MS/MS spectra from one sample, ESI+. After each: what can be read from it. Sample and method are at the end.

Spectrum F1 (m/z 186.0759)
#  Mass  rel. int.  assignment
1  60.0452  7  C2H6NO+
2  70.0658  6  C4H8N+
3  81.0341  6  C5H5O+
4  84.0449  9  C4H6NO+
5  96.0447  16  C5H6NO+ (C3H6O3 lost)
6  97.0287  9  C5H5O2+ (C3H7NO2 lost)
7  98.0604  19  C5H8NO+ (C3H4O3 lost)
8  109.0286  6  C6H5O2+ (C2H7NO2 lost)
9  126.0549  39  C6H8NO2+ (C2H4O2 lost)
10  127.0388  8  C6H7O3+ (C2H5NO lost)
11  138.0547  100  C7H8NO2+ (CH4O2 lost)
12  144.0652  56  C6H10NO3+ (C2H2O lost)
13  168.0652  16  C8H10NO3+ (H2O lost)
14  186.0757  24  C8H12NO4+ precursor
Assignment: Composition C8H12NO4+; not identified further. RT = 72 s

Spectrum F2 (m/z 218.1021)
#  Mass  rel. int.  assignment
1  83.0497  20  C5H7O+
2  84.0450  54  C4H6NO+
3  85.0290  20  C4H5O2+
4  96.0448  21  C5H6NO+
5  98.0604  21  C5H8NO+
6  99.0444  44  C5H7O2+
7  111.0443  42  C6H7O2+
8  126.0549  70  C6H8NO2+ (C3H8O3 lost)
9  129.0546  20  C6H9O3+ (C3H7NO2 lost)
10  138.0547  100  C7H8NO2+ (C2H8O3 lost)
11  155.0700  47  C8H11O3+ (CH5NO2 lost)
12  158.0810  17  C7H12NO3+ (C2H4O2 lost)
13  173.0807  33  C8H13O4+ (CH3NO lost)
14  190.9529  23
Assignment: Composition C9H16NO5+; not identified further. RT = 73 s

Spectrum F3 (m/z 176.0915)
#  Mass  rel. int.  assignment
1  56.0502  13  C3H6N+
2  71.0498  13  C4H7O+
3  74.0606  12  C3H8NO+
4  84.0449  100  C4H6NO+ (C3H8O3 lost)
5  85.0289  13  C4H5O2+ (C3H9NO2 lost)
6  98.0603  11  C5H8NO+ (C2H6O3 lost)
7  102.0552  16  C4H8NO2+ (C3H6O2 lost)
8  116.0707  75  C5H10NO2+ (C2H4O2 lost)
9  117.0546  49  C5H9O3+ (C2H5NO lost)
10  125.0024  11
11  144.0652  40  C6H10NO3+ (CH4O lost)
12  144.1016  16
13  158.0808  13  C7H12NO3+ (H2O lost)
14  176.0928  23  C7H14NO4+ precursor
Assignment: Composition C7H14NO4+; not identified further. RT = 76 s

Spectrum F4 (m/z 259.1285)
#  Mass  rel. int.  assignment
1  151.0861  1  C8H11N2O+
2  163.0860  1
3  170.0809  1
4  184.0839  12  C8H12N2O3+•
5  185.0915  3
6  199.1073  1  C9H15N2O3+ (C2H4O2 lost)
7  211.1071  1
8  212.0782  3
9  213.0864  7
10  223.1070  3
11  241.1178  1  C11H17N2O4+ (H2O lost)
12  244.1047  23  C10H16N2O5+•
13  245.1077  1
14  259.1281  100  C11H19N2O5+ precursor
Assignment: Ion C11H19N2O5+, likely [M+H]+ of C11H18N2O5; structure open. RT = 78 s.
Candidates for C11H18N2O5 [M+H]+, with the chance of each: 29% aplysiapalythine C, CN=C1CC(O)(CO)CC(NCC(=O)O)=C1OC; 6% COC1=C(NC=C(O)CO)CC(O)(CO)CC1=N (in silico); 65% something else

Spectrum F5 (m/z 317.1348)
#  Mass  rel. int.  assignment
1  70.0658  5  C4H8N+
2  72.0814  5  C4H10N+
3  83.0496  4  C5H7O+
4  84.0814  4  C5H10N+
5  86.0606  4  C4H8NO+
6  86.0970  6  C5H12N+
7  98.0606  5  C5H8NO+
8  138.0551  4  C7H8NO2+
9  198.1002  6  C9H14N2O3+•
10  199.1080  10  C9H15N2O3+
11  242.0894  5  C10H14N2O5+•
12  258.1211  18  C11H18N2O5+•
13  302.1113  11  C12H18N2O7+•
14  317.1347  100  C13H21N2O7+ precursor
Assignment: Ion C13H21N2O7+, likely [M+H]+ of C13H20N2O7; structure open. RT = 96 s

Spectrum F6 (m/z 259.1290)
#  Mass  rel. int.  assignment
1  70.0657  2  C4H8N+
2  116.0709  2  C5H10NO2+
3  151.0864  1  C8H11N2O+
4  170.0811  2  C8H12NO3+ (C3H7NO2 lost)
5  184.0842  13  C8H12N2O3+•
6  185.0923  3  C8H13N2O3+ (C3H6O2 lost)
7  199.1080  2  C9H15N2O3+ (C2H4O2 lost)
8  212.0787  3  C9H12N2O4+•
9  213.0868  7  C9H13N2O4+ (C2H6O lost)
10  223.1073  4  C11H15N2O3+ (2 H2O lost)
11  241.1182  2  C11H17N2O4+ (H2O lost)
12  244.1051  22  C10H16N2O5+•
13  245.1083  2
14  259.1285  100  C11H19N2O5+ precursor
Assignment: Composition C11H19N2O5+; not identified further. RT = 98 s

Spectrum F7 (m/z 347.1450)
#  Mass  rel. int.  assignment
1  211.1076  2  C10H15N2O3+
2  228.1113  2  C10H16N2O4+•
3  229.1181  3  C10H17N2O4+
4  244.1054  4  C7H18NO8+
5  255.0975  5  C11H15N2O5+ (C3H8O3 lost)
6  257.1132  3  C11H17N2O5+ (C3H6O3 lost)
7  269.1134  6  C12H17N2O5+ (C2H6O3 lost)
8  270.1208  3  C9H20NO8+ (C5H3N lost)
9  279.0984  2  C13H15N2O5+ (CH8O3 lost)
10  288.1318  10  C12H20N2O6+•
11  314.1112  5  C13H18N2O7+•
12  317.1340  3  C13H21N2O7+ (CH2O lost)
13  332.1222  2  C13H20N2O8+•
14  347.1448  100  C14H23N2O8+ precursor
Assignment: Ion C14H23N2O8+, likely [M+H]+ of C14H22N2O8; structure open. RT = 99 s.
Candidates for C14H22N2O8 [M+H]+, with the chance of each: 12% Porphyra-334, COC1=C(NC(C(=O)O)C(C)O)CC(O)(CO)CC1=NCC(=O)O; 88% something else

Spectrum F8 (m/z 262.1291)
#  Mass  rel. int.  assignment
1  74.0610  26  C3H8NO+
2  83.0500  14  C5H7O+
3  84.0453  17  C4H6NO+
4  98.0607  13  C5H8NO+
5  102.0554  13  C4H8NO2+
6  111.0445  17  C6H7O2+
7  116.0713  12  C5H10NO2+
8  126.0554  20  C6H8NO2+
9  128.0709  15  C6H10NO2+
10  144.0658  19  C6H10NO3+
11  161.0125  14
12  184.0972  19  C9H14NO3+ (C2H6O3 lost)
13  244.1181  33  C11H18NO5+ (H2O lost)
14  262.1278  100  C11H20NO6+ precursor
Assignment: Composition C11H20NO6+; not identified further. RT = 104 s

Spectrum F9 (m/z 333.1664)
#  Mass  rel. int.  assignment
1  60.0455  10  C2H6NO+
2  83.0499  17  C5H7O+
3  84.0452  14  C4H6NO+
4  85.0293  11  C4H5O2+
5  110.0608  9  C6H8NO+
6  111.0445  12  C6H7O2+
7  126.0552  13  C6H8NO2+
8  128.0710  16  C6H10NO2+
9  138.0551  12  C7H8NO2+
10  170.0814  9  C8H12NO3+
11  231.1341  11  C10H19N2O4+
12  265.1206  9  C13H17N2O4+ (CH8O3 lost)
13  315.1558  24  C14H23N2O6+ (H2O lost)
14  333.1662  100  C14H25N2O7+ precursor
Assignment: Ion C14H25N2O7+, likely [M+H]+ of C14H24N2O7; structure open. RT = 104 s

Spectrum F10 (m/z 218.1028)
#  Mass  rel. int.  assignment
1  72.0817  24  C4H10N+
2  84.0452  53  C4H6NO+
3  85.0292  26  C4H5O2+
4  96.0451  17  C5H6NO+
5  98.0607  29  C5H8NO+
6  99.0447  36  C5H7O2+
7  111.0446  24  C6H7O2+
8  126.0553  60  C6H8NO2+ (C3H8O3 lost)
9  138.0552  100  C7H8NO2+ (C2H8O3 lost)
10  140.0708  22  C7H10NO2+ (C2H6O3 lost)
11  155.0704  24  C8H11O3+ (CH5NO2 lost)
12  168.0658  15  C8H10NO3+ (CH6O2 lost)
13  173.0813  19  C8H13O4+ (CH3NO lost)
14  218.1017  18  C9H16NO5+ precursor
Assignment: Composition C9H16NO5+; not identified further. RT = 105 s

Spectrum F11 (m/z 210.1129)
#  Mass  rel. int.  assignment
1  55.0189  6  C3H3O+
2  83.0500  12  C5H7O+
3  87.0448  7  C4H7O2+
4  97.0292  4  C5H5O2+
5  111.0446  24  C6H7O2+ (C5H9NO lost)
6  113.0603  8  C6H9O2+ (C5H7NO lost)
7  115.0394  29  C5H7O3+ (C6H9N lost)
8  115.0758  4  C6H11O2+ (C5H5NO lost)
9  123.0556  4
10  136.0759  56  C8H10NO+ (C3H6O2 lost)
11  143.0705  16  C7H11O3+ (C4H5N lost)
12  151.0392  4  C8H7O3+ (C3H9N lost)
13  192.1017  10  C11H14NO2+ (H2O lost)
14  210.1126  100  C11H16NO3+ precursor
Assignment: Ion C11H16NO3+, likely [M+H]+ of C11H15NO3; structure open. RT = 108 s

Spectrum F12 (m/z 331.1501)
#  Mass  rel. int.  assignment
1  83.0501  7  C5H7O+
2  84.0814  7  C5H10N+
3  86.0609  8  C4H8NO+
4  110.0603  8  C6H8NO+
5  126.0554  9  C6H8NO2+
6  128.0712  7  C6H10NO2+
7  129.1025  9  C6H13N2O+
8  135.0443  7  C8H7O2+
9  138.0551  7  C7H8NO2+
10  152.0707  7  C8H10NO2+
11  256.1051  11  C11H16N2O5+•
12  257.1131  12  C11H17N2O5+ (C3H6O2 lost)
13  316.1265  19  C13H20N2O7+•
14  331.1508  100  C14H23N2O7+ precursor
Assignment: Ion C14H23N2O7+, likely [M+H]+ of C14H22N2O7; structure open. RT = 108 s

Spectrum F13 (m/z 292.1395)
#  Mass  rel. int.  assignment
1  60.0455  69  C2H6NO+
2  74.0609  84  C3H8NO+
3  84.0451  100  C4H6NO+
4  85.0292  72  C4H5O2+
5  87.0448  62  C4H7O2+
6  98.0605  47  C5H8NO+
7  102.0556  50  C4H8NO2+
8  111.0447  52  C6H7O2+
9  112.0760  47  C6H10NO+
10  116.0710  99  C5H10NO2+
11  126.0555  62  C6H8NO2+
12  130.0866  72  C6H12NO2+
13  146.0813  73  C6H12NO3+
14  274.1289  72  C12H20NO6+ (H2O lost)
Assignment: Composition C12H22NO7+; not identified further. RT = 109 s

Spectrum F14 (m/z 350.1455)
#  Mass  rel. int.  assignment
1  84.0452  20  C4H6NO+
2  85.0292  11  C4H5O2+
3  98.0607  13  C5H8NO+
4  100.1126  11  C6H14N+
5  111.0446  9  C6H7O2+
6  126.0553  48  C6H8NO2+
7  128.0710  10  C6H10NO2+
8  135.0444  9  C8H7O2+
9  138.0552  100  C7H8NO2+
10  144.0658  24  C6H10NO3+
11  168.0658  29  C8H10NO3+
12  170.0815  9  C8H12NO3+
13  186.0765  24  C8H12NO4+
14  204.0870  31  C8H14NO5+
Assignment: Composition C14H24NO9+; not identified further. RT = 109 s

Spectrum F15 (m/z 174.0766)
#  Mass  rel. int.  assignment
1  60.0454  15  C2H6NO+
2  71.0501  16  C4H7O+
3  74.0610  13  C3H8NO+
4  84.0452  25  C4H6NO+ (C3H6O3 lost)
5  86.0608  13  C4H8NO+ (C3H4O3 lost)
6  97.0291  35  C5H5O2+ (C2H7NO2 lost)
7  98.0607  18  C5H8NO+ (C2H4O3 lost)
8  101.0604  12  C5H9O2+ (C2H3NO2 lost)
9  102.0557  13  C4H8NO2+ (C3H4O2 lost)
10  114.0555  100  C5H8NO2+ (C2H4O2 lost)
11  126.0553  18  C6H8NO2+ (CH4O2 lost)
12  156.0656  39  C7H10NO3+ (H2O lost)
13  156.1386  20
14  174.0756  15  C7H12NO4+ precursor
Assignment: Composition C7H12NO4+; not identified further. RT = 112 s

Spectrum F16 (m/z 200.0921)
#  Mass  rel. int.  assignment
1  70.0660  40  C4H8N+
2  84.0452  47  C4H6NO+
3  98.0606  60  C5H8NO+
4  108.0450  34  C6H6NO+ (C3H8O3 lost)
5  109.0290  31  C6H5O2+ (C3H9NO2 lost)
6  126.0553  81  C6H8NO2+ (C3H6O2 lost)
7  130.0865  60  C6H12NO2+ (C3H2O2 lost)
8  140.0708  61  C7H10NO2+ (C2H4O2 lost)
9  141.0554  30  C7H9O3+ (C2H5NO lost)
10  155.9749  30
11  158.0815  100  C7H12NO3+ (C2H2O lost)
12  168.1021  28
13  182.0813  54  C9H12NO3+ (H2O lost)
14  200.0912  44  C9H14NO4+ precursor
Assignment: Composition C9H14NO4+; not identified further. RT = 114 s

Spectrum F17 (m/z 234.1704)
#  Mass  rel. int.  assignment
1  55.0552  11  C4H7+
2  59.0501  12  C3H7O+
3  71.0501  11  C4H7O+
4  72.0816  21  C4H10N+
5  83.0499  23  C5H7O+
6  98.0971  21  C6H12N+
7  99.0447  15  C5H7O2+
8  101.0603  93  C5H9O2+
9  113.0602  14  C6H9O2+
10  156.1385  28  C9H18NO+ (C2H6O3 lost)
11  172.0971  27  C8H14NO3+ (C3H10O lost)
12  174.1491  75  C9H20NO2+ (C2H4O2 lost)
13  202.1443  14  C10H20NO3+ (CH4O lost)
14  234.1693  100  C11H24NO4+ precursor
Assignment: Composition C11H24NO4+; not identified further. RT = 115 s

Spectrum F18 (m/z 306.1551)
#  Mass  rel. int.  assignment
1  58.0662  52  C3H8N+
2  74.0609  48  C3H8NO+
3  84.0452  54  C4H6NO+
4  85.0292  39  C4H5O2+
5  87.0447  46  C4H7O2+
6  88.0764  36  C4H10NO+
7  98.0606  44  C5H8NO+
8  99.0447  71  C5H7O2+
9  116.0711  47  C5H10NO2+
10  126.0556  53  C6H8NO2+
11  130.0867  100  C6H12NO2+
12  138.0550  34  C7H8NO2+
13  172.0604  38  C7H10NO4+
14  288.1430  37
Assignment: Composition C13H24NO7+; not identified further. RT = 116 s

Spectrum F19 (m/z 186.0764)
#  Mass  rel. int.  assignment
1  60.0454  18  C2H6NO+
2  84.0452  22  C4H6NO+
3  86.0973  16  C5H12N+ (C3O4 lost)
4  96.0449  20  C5H6NO+ (C3H6O3 lost)
5  98.0607  40  C5H8NO+ (C3H4O3 lost)
6  99.0447  18  C5H7O2+ (C3H5NO2 lost)
7  111.0446  20  C6H7O2+ (C2H5NO2 lost)
8  126.0553  73  C6H8NO2+ (C2H4O2 lost)
9  127.0395  24  C6H7O3+ (C2H5NO lost)
10  138.0552  100  C7H8NO2+ (CH4O2 lost)
11  144.0657  76  C6H10NO3+ (C2H2O lost)
12  163.0180  17
13  168.0653  27  C8H10NO3+ (H2O lost)
14  186.0764  53  C8H12NO4+ precursor
Assignment: Composition C8H12NO4+; not identified further. RT = 117 s

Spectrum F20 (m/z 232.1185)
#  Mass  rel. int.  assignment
1  70.0661  25  C4H8N+
2  74.0610  56  C3H8NO+
3  83.0500  38  C5H7O+
4  84.0453  89  C4H6NO+
5  85.0292  36  C4H5O2+
6  99.0085  23  C4H3O3+
7  104.0713  26  C4H10NO2+
8  111.0447  50  C6H7O2+
9  126.0554  65  C6H8NO2+
10  128.0710  36  C6H10NO2+
11  129.0550  34  C6H9O3+
12  130.0866  100  C6H12NO2+
13  138.0551  23  C7H8NO2+ (C3H10O3 lost)
14  232.1167  26  C10H18NO5+ precursor
Assignment: Composition C10H18NO5+; not identified further. RT = 119 s

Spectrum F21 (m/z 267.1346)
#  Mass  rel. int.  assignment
1  70.0660  5  C4H8N+
2  72.0817  5  C4H10N+
3  110.0611  5  C6H8NO+
4  120.0813  82  C8H10N+
5  127.0397  5  C6H7O3+
6  162.0554  5  C9H8NO2+
7  197.0450  6
8  205.0982  5  C11H13N2O2+ (C2H6O2 lost)
9  207.0768  5  C10H11N2O3+ (C3H8O lost)
10  208.0973  4  C11H14NO3+ (C2H5NO lost)
11  249.0877  5
12  249.1242  11  C13H17N2O3+ (H2O lost)
13  250.1080  8  C13H16NO4+ (NH3 lost)
14  267.1358  100  C13H19N2O4+ precursor
Assignment: Ion C13H19N2O4+, likely [M+H]+ of C13H18N2O4; structure open. RT = 122 s.
Candidates for C13H18N2O4 [M+H]+, with the chance of each: 20% H-Thr-Phe-OH, CC(O)C(N)C(=O)NC(Cc1ccccc1)C(=O)O; 80% something else

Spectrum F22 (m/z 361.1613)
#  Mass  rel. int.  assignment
1  184.0847  3  C8H12N2O3+•
2  244.1062  4  C10H16N2O5+•
3  268.1064  5  C12H16N2O5+•
4  269.1141  25  C12H17N2O5+ (C3H8O3 lost)
5  270.1160  2
6  287.1242  2  C12H19N2O6+ (C3H6O2 lost)
7  296.1012  7  C13H16N2O6+•
8  297.1079  3  C13H17N2O6+ (C2H8O2 lost)
9  315.1195  3  C13H19N2O7+ (C2H6O lost)
10  316.1267  2
11  328.1276  9  C14H20N2O7+•
12  331.1521  2  C14H23N2O7+ (CH2O lost)
13  346.1389  7  C14H22N2O8+•
14  361.1617  100  C15H25N2O8+ precursor
Assignment: Ion C15H25N2O8+, likely [M+H]+ of C15H24N2O8; structure open. RT = 125 s

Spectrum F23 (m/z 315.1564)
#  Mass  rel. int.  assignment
1  70.0662  12  C4H8N+
2  83.0499  4  C5H7O+
3  84.0814  4  C5H10N+
4  86.0973  6  C5H12N+
5  110.0606  5  C6H8NO+
6  111.0447  5  C6H7O2+
7  112.0761  4  C6H10NO+
8  116.0711  4  C5H10NO2+
9  138.0556  4  C7H8NO2+
10  179.0342  5
11  227.1030  6  C10H15N2O4+ (C4H8O2 lost)
12  271.0927  6  C11H15N2O6+ (C3H8 lost)
13  300.1307  7
14  315.1561  100  C14H23N2O6+ precursor
Assignment: Composition C14H23N2O6+; not identified further. RT = 126 s

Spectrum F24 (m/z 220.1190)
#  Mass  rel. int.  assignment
1  60.0455  91  C2H6NO+
2  83.0501  39  C5H7O+
3  86.0611  52  C4H8NO+
4  88.0766  39  C4H10NO+
5  110.0608  63  C6H8NO+
6  111.0447  51  C6H7O2+
7  128.0711  100  C6H10NO2+ (C3H8O3 lost)
8  132.1025  44  C6H14NO2+ (C3H4O3 lost)
9  146.0818  59  C6H12NO3+ (C3H6O2 lost)
10  170.0815  60  C8H12NO3+ (CH6O2 lost)
11  175.0163  55
12  177.0133  70
13  188.0923  92  C8H14NO4+ (CH4O lost)
14  188.1283  37
Assignment: Ion C9H18NO5+, likely [M+H]+ of C9H17NO5; structure open. RT = 127 s

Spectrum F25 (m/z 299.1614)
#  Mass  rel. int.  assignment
1  70.0661  4  C4H8N+
2  83.0501  5  C5H7O+
3  84.0818  4  C5H10N+
4  111.0448  3  C6H7O2+
5  224.1157  8  C11H16N2O3+•
6  225.1239  10  C11H17N2O3+ (C3H6O2 lost)
7  239.1385  6  C12H19N2O3+ (C2H4O2 lost)
8  252.1113  13  C12H16N2O4+•
9  253.1190  10  C12H17N2O4+ (C2H6O lost)
10  281.1144  6
11  281.1516  4  C14H21N2O4+ (H2O lost)
12  282.1380  4
13  284.1371  12  C13H20N2O5+•
14  299.1626  100  C14H23N2O5+ precursor
Assignment: Ion formula probably C14H23N2O5+. RT = 127 s

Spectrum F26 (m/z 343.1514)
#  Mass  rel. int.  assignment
1  138.0554  2  C7H8NO2+
2  193.0985  2  C10H13N2O2+
3  251.1038  2  C12H15N2O4+ (C3H8O3 lost)
4  253.1191  4  C12H17N2O4+ (C3H6O3 lost)
5  255.0984  6  C11H15N2O5+ (C4H8O2 lost)
6  282.1219  6  C13H18N2O5+•
7  283.1292  8  C13H19N2O5+ (C2H4O2 lost)
8  284.1355  3
9  297.1091  11  C13H17N2O6+ (C2H6O lost)
10  297.1456  11  C14H21N2O5+ (CH2O2 lost)
11  310.1170  5  C14H18N2O6+•
12  311.1241  2  C14H19N2O6+ (CH4O lost)
13  328.1278  9  C14H20N2O7+•
14  343.1512  100  C15H23N2O7+ precursor
Assignment: Ion C15H23N2O7+, likely [M+H]+ of C15H22N2O7; structure open. RT = 128 s

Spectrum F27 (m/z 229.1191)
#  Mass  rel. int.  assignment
1  70.0661  11  C4H8N+
2  72.0819  11  C4H10N+
3  82.0661  39  C5H8N+
4  98.0610  12  C5H8NO+
5  109.0768  20  C6H9N2+
6  110.0608  100  C6H8NO+
7  111.0450  11  C6H7O2+
8  127.0872  41  C6H11N2O+
9  128.0711  29  C6H10NO2+
10  151.0870  45  C8H11N2O+ (C2H6O3 lost)
11  152.0712  41  C8H10NO2+ (C2H7NO2 lost)
12  169.0976  74  C8H13N2O2+ (C2H4O2 lost)
13  211.1083  41  C10H15N2O3+ (H2O lost)
14  229.1166  31  C10H17N2O4+ precursor
Assignment: Composition C10H17N2O4+; not identified further. RT = 135 s.
Candidates for C10H18N2O5 [M+H-H2O]+, with the chance of each: 5% CC(=O)NC1C(O)OC(C)C(O)C1NC(C)=O; 5% 2,4-diacetamido-2,4,6-trideoxy-altrose, CC(=O)NC1C(C)OC(O)C(NC(C)=O)C1O; 90% something else

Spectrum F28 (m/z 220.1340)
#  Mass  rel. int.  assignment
1  60.0455  6  C2H6NO+
2  84.0453  7  C4H6NO+
3  88.0765  6  C4H10NO+
4  99.0449  6  C5H7O2+
5  111.0448  8  C6H7O2+
6  112.0765  15  C6H10NO+
7  116.0712  7  C5H10NO2+
8  126.0556  6  C6H8NO2+ (C7H10 lost)
9  128.0712  14  C6H10NO2+ (C7H8 lost)
10  156.1026  7  C8H14NO2+ (C5H4 lost)
11  170.0816  12
12  188.0927  8
13  188.1287  7
14  220.1335  100  C13H18NO2+ precursor
Assignment: Ion C13H18NO2+, likely [M+H]+ of C13H17NO2; structure open. RT = 137 s

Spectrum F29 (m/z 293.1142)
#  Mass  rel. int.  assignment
1  69.0345  6  C4H5O+
2  84.0455  6  C4H6NO+
3  85.0295  11  C4H5O2+
4  99.0449  6  C5H7O2+
5  111.0450  6  C6H7O2+
6  116.0711  6  C5H10NO2+
7  126.0556  8  C6H8NO2+
8  135.0814  6  C9H11O+
9  231.1139  11  C13H15N2O2+ (CH2O3 lost)
10  244.1179  6
11  249.1242  39  C13H17N2O3+ (CO2 lost)
12  275.1048  14  C14H15N2O4+ (H2O lost)
13  275.1405  10
14  293.1159  100  C14H17N2O5+ precursor
Assignment: Composition C14H17N2O5+; not identified further. RT = 144 s

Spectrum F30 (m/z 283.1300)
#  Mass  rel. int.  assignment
1  58.0664  7  C3H8N+
2  70.0663  8  C4H8N+
3  83.0501  6  C5H7O+
4  110.0608  5  C6H8NO+
5  111.0450  13  C6H7O2+
6  122.0720  11  C8H10O+•
7  136.0761  8  C8H10NO+
8  195.0775  9  C9H11N2O3+ (C4H8O2 lost)
9  221.1293  8  C12H17N2O2+ (CH2O3 lost)
10  247.1087  13  C13H15N2O3+ (2 H2O lost)
11  251.0687  7
12  265.0836  6
13  265.1195  19  C13H17N2O4+ (H2O lost)
14  283.1316  100  C13H19N2O5+ precursor
Assignment: Composition C13H19N2O5+; not identified further. RT = 146 s

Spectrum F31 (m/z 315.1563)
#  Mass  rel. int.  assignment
1  70.0662  10  C4H8N+
2  72.0817  4  C4H10N+
3  83.0502  6  C5H7O+
4  84.0453  4  C4H6NO+
5  84.0821  5  C5H10N+
6  86.0610  5  C4H8NO+
7  86.0974  5  C5H12N+
8  98.0608  5  C5H8NO+
9  152.0702  5  C8H10NO2+
10  227.1031  8  C10H15N2O4+ (C4H8O2 lost)
11  271.0927  6  C11H15N2O6+ (C3H8 lost)
12  297.1476  5  C14H21N2O5+ (H2O lost)
13  300.1333  7  C13H20N2O6+•
14  315.1570  100  C14H23N2O6+ precursor
Assignment: Composition C14H23N2O6+; not identified further. RT = 148 s

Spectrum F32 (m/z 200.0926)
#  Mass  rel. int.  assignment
1  84.0454  39  C4H6NO+
2  98.0609  64  C5H8NO+
3  108.0452  40  C6H6NO+ (C3H8O3 lost)
4  109.0290  27  C6H5O2+ (C3H9NO2 lost)
5  111.0448  26  C6H7O2+ (C3H7NO2 lost)
6  112.0765  24  C6H10NO+ (C3H4O3 lost)
7  126.0556  74  C6H8NO2+ (C3H6O2 lost)
8  138.0555  24  C7H8NO2+ (C2H6O2 lost)
9  140.0710  75  C7H10NO2+ (C2H4O2 lost)
10  141.0553  32  C7H9O3+ (C2H5NO lost)
11  146.9618  21
12  158.0818  100  C7H12NO3+ (C2H2O lost)
13  182.0818  64  C9H12NO3+ (H2O lost)
14  200.0921  44  C9H14NO4+ precursor
Assignment: Composition C9H14NO4+; not identified further. RT = 150 s

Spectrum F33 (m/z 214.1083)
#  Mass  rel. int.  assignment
1  84.0454  23  C4H6NO+
2  86.0974  17  C5H12N+
3  93.0111  21
4  122.0970  36  C8H12N+ (C2H4O4 lost)
5  123.0811  100
6  124.0510  20
7  126.0557  23  C6H8NO2+ (C4H8O2 lost)
8  128.0712  17  C6H10NO2+ (C4H6O2 lost)
9  150.0919  16  C9H12NO+ (CH2O2 + H2O lost)
10  164.1076  18
11  168.1024  75  C9H14NO2+ (CH2O2 lost)
12  182.1181  19
13  196.0972  17  C10H14NO3+ (H2O lost)
14  214.1055  70
Assignment: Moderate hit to kainic acid, C=C(C)C1CNC(C(=O)O)C1CC(=O)O; C10H15NO4 as [M+H]+. The formula is firmer than the structure. RT = 150 s

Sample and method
Listed for the study as a whole: Synechococcus, environmental samples
Acquired on: Q Exactive
Sample: method: Pos mode, MS2
Study: Dissolved organic matter and algal extract Interlab Study 2021
